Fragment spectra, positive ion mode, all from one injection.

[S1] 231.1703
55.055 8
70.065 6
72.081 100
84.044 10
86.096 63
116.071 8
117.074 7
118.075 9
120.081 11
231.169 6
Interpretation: Level 3: C11H22N2O3 | [M+H]+ | ValylIsoleucine or isomer | CCC(C)C(NC(=O)C(N)C(C)C)C(=O)O. RT = 2.9 min.
Peaks:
  55.055 = C4H7+
  70.065 = C4H8N+
  72.081 = C4H10N+
  86.096 = C5H12N+
  116.071 = C5H10NO2+
  231.169 = C11H23N2O3+ (precursor)

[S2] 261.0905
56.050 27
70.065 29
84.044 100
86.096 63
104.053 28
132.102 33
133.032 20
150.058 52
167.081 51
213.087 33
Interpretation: C10H16N2O4S, [M+H]+: PyroGlu-Met or an isomer (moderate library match). CSCCC(NC(=O)C1CCC(=O)N1)C(=O)O. RT = 2.9 min.
Peaks:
  84.044 = C4H6NO+
  86.096 = C5H12N+
  104.053 = C4H10NS+
  132.102 = C6H14NO2+
  133.032 = C5H9O2S+
  150.058 = C5H12NO2S+
  167.081 = C8H11N2O2+ loss of C2H6O2S
  213.087 = C9H13N2O4+ loss of CH4S

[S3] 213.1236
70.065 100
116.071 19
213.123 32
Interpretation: Likely formula C10H16N2O3 ([M+H]+, ion C10H17N2O3+). RT = 3.0 min.
Possible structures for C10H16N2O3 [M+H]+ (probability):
  Pro-Pro, O=C(O)C1CCCN1C(=O)C1CCCN1: 0.30
  1-[2-(cyclopropylamino)acetyl]pyrrolidine-2-carboxylic acid, O=C(O)C1CCCN1C(=O)CNC1CC1: 0.03
  something else: 0.67
Peaks:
  70.065 = C4H8N+
  116.071 = C5H10NO2+ loss of C5H7NO
  213.123 = C10H17N2O3+ (precursor)

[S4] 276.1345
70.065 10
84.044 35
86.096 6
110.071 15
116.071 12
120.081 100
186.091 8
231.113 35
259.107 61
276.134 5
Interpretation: Composition C14H18N3O3+; not identified further. RT = 3.0 min.
Possible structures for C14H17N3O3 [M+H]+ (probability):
  Cyclo(S-Phe-S-Gln), NC(=O)CCC1NC(=O)C(Cc2ccccc2)NC1=O: 0.30
  something else: 0.70
Peaks:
  70.065 = C4H8N+
  84.044 = C4H6NO+
  86.096 = C5H12N+
  110.071 = C5H8N3+
  116.071 = C5H10NO2+
  120.081 = C8H10N+
  186.091 = C12H12NO+ loss of C2H6N2O2
  231.113 = C13H15N2O2+ loss of CH3NO
  259.107 = C14H15N2O3+ loss of NH3
  276.134 = C14H18N3O3+ (precursor)

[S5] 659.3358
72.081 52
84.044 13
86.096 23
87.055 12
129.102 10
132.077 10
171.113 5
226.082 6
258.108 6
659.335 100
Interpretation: Likely formula C27H46N8O11 ([M+H]+, ion C27H47N8O11+). Class: Polypeptides. RT = 3.0 min.
Peaks:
  72.081 = C4H10N+
  84.044 = C4H6NO+
  86.096 = C5H12N+
  87.055 = C3H7N2O+
  129.102 = C6H13N2O+
  132.077 = C4H10N3O2+
  171.113 = C8H15N2O2+
  226.082 = C9H12N3O4+
  258.108 = C10H16N3O5+
  659.335 = C27H47N8O11+ (precursor)

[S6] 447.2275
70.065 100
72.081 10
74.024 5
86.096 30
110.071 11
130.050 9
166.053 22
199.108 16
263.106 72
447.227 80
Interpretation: Likely formula C19H34N4O6S ([M+H]+, ion C19H35N4O6S+). RT = 3.0 min.
Peaks:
  70.065 = C4H8N+
  72.081 = C4H10N+
  74.024 = C2H4NO2+
  86.096 = C5H12N+
  110.071 = C5H8N3+
  130.050 = C5H8NO3+
  166.053 = C5H12NO3S+
  199.108 = C9H15N2O3+
  263.106 = C10H19N2O4S+
  447.227 = C19H35N4O6S+ (precursor)

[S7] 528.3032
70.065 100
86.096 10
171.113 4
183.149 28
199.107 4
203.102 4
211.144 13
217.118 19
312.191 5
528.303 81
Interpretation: Likely formula C24H41N5O8 ([M+H]+, ion C24H42N5O8+). RT = 3.0 min.
Peaks:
  70.065 = C4H8N+
  86.096 = C5H12N+
  171.113 = C8H15N2O2+
  183.149 = C10H19N2O+
  211.144 = C11H19N2O2+
  217.118 = C9H17N2O4+
  312.191 = C15H26N3O4+
  528.303 = C24H42N5O8+ (precursor)

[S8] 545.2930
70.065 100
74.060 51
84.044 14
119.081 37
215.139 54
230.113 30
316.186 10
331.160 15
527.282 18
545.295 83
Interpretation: Likely formula C23H40N6O9 ([M+H]+, ion C23H41N6O9+). RT = 2.9 min.
Peaks:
  70.065 = C4H8N+
  74.060 = C3H8NO+
  84.044 = C4H6NO+
  119.081 = C4H11N2O2+
  215.139 = C10H19N2O3+
  230.113 = C9H16N3O4+
  316.186 = C14H26N3O5+
  331.160 = C13H23N4O6+
  527.282 = C23H39N6O8+ loss of H2O
  545.295 = C23H41N6O9+ (precursor)

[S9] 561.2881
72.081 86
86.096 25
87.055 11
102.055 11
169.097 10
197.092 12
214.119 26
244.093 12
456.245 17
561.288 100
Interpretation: Likely formula C23H40N6O10 ([M+H]+, ion C23H41N6O10+). RT = 2.9 min.
Peaks:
  72.081 = C4H10N+
  86.096 = C5H12N+
  87.055 = C3H7N2O+
  102.055 = C4H8NO2+
  169.097 = C8H13N2O2+
  197.092 = C9H13N2O3+
  214.119 = C9H16N3O3+
  244.093 = C9H14N3O5+
  456.245 = C20H34N5O7+
  561.288 = C23H41N6O10+ (precursor)

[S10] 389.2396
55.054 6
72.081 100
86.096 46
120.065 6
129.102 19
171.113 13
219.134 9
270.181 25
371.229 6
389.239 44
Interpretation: Likely formula C17H32N4O6 ([M+H]+, ion C17H33N4O6+). RT = 3.0 min.
Possible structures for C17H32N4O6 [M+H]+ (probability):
  CCC(C)C(NC(=O)CN)C(=O)NC(C(=O)NC(C(=O)O)C(C)O)C(C)C (in silico): 0.13
  something else: 0.87
Peaks:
  55.054 = C4H7+
  72.081 = C4H10N+
  86.096 = C5H12N+
  120.065 = C4H10NO3+
  129.102 = C6H13N2O+
  171.113 = C8H15N2O2+
  219.134 = C9H19N2O4+
  270.181 = C13H24N3O3+
  371.229 = C17H31N4O5+ loss of H2O
  389.239 = C17H33N4O6+ (precursor)

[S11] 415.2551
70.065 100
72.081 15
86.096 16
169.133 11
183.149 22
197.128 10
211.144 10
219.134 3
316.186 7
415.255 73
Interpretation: Likely formula C19H34N4O6 ([M+H]+, ion C19H35N4O6+). Class: Polypeptides. RT = 3.0 min.
Possible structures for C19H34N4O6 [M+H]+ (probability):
  CC(C)CC(NC(=O)C1CCCN1C(=O)C(N)C(C)C)C(=O)NC(CO)C(=O)O (in silico): 0.08
  CCC(C)C(NC(=O)C1CCCN1C(=O)C(N)C(C)C)C(=O)NC(CO)C(=O)O (in silico): 0.06
  something else: 0.86
Peaks:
  70.065 = C4H8N+
  72.081 = C4H10N+
  86.096 = C5H12N+
  169.133 = C9H17N2O+
  183.149 = C10H19N2O+
  197.128 = C10H17N2O2+
  211.144 = C11H19N2O2+
  316.186 = C14H26N3O5+ loss of C5H9NO
  415.255 = C19H35N4O6+ (precursor)

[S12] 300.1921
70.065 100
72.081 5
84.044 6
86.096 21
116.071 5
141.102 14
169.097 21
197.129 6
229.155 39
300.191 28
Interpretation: Level 3: related to the [M+H]+ ion of diprotin A, CCC(C)C(N)C(=O)N1CCCC1C(=O)NC(C(=O)O)C(C)CC, with -C3H6 (-42.0470 Da). Formula C14H25N3O4, [M+H]+. The scaffold is a hypothesis. RT = 3.0 min.
Peaks:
  70.065 = C4H8N+
  86.096 = C5H12N+
  116.071 = C5H10NO2+
  141.102 = C7H13N2O+
  169.097 = C8H13N2O2+
  229.155 = C11H21N2O3+ loss of C3H5NO
  300.191 = C14H26N3O4+ (precursor)

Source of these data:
Sample origin: Pseudomonas aeruginosa
Acquired on: Q Exactive
This injection: extract: ethyl acetate then methanol; health: cystic fibrosis clinical isolate; medium: Lysogeny Broth (LB); strain: isolate VVP10; material: culture
Dataset: P aeruginosa specialized metabolome
Tags: cystic fibrosis, pseudomonas
